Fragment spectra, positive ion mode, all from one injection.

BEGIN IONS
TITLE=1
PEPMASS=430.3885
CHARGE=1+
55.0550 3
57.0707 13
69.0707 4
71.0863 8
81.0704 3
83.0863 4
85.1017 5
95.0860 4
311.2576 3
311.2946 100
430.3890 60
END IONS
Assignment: Ion formula C25H52NO4+; adduct and structure open. Class: Fatty Acyls. Confidence 0.93. Eluted at 184 s.
Peak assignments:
430.3890 precursor
311.2946 C20H39O2+
95.0860 C7H11+
85.1017 C6H13+
71.0863 C5H11+
57.0707 C4H9+

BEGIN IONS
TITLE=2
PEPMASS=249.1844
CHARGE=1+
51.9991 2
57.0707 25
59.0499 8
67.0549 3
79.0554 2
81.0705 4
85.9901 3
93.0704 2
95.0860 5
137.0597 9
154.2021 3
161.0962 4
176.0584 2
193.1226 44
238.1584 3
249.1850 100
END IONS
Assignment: Ion formula C16H25O2+; adduct and structure open. Confidence 1.00. Eluted at 182 s.
Peak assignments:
249.1850 precursor
193.1226 C12H17O2+ (C4H8 lost)
161.0962 C11H13O+ (C5H12O lost)
137.0597 C8H9O2+
95.0860 C7H11+
93.0704 C7H9+
81.0705 C6H9+
79.0554 C6H7+
67.0549 C5H7+
59.0499 C3H7O+
57.0707 C4H9+

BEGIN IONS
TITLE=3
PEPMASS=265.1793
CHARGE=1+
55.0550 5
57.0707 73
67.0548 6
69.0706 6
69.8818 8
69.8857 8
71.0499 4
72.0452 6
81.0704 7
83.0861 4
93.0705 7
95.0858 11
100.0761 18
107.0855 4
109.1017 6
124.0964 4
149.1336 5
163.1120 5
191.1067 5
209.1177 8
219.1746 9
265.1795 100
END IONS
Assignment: Ion formula C16H25O3+; adduct and structure open. Confidence 0.98. Eluted at 174 s.
Peak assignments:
265.1795 precursor
219.1746 C15H23O+ (CH2O2 lost)
209.1177 C12H17O3+ (C4H8 lost)
191.1067 C12H15O2+ (C4H10O lost)
163.1120 C11H15O+
149.1336 C11H17+
109.1017 C8H13+
107.0855 C8H11+
95.0858 C7H11+
93.0705 C7H9+
83.0861 C6H11+
81.0704 C6H9+
71.0499 C4H7O+
69.0706 C5H9+
67.0548 C5H7+
57.0707 C4H9+
55.0550 C4H7+
Possible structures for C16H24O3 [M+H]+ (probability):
2-(3,5-ditert-butyl-4-hydroxyphenyl)acetic acid, CC(C)(C)c1cc(CC(=O)O)cc(C(C)(C)C)c1O: 0.14
other: 0.86

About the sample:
Instrument: Q Exactive Plus
Sample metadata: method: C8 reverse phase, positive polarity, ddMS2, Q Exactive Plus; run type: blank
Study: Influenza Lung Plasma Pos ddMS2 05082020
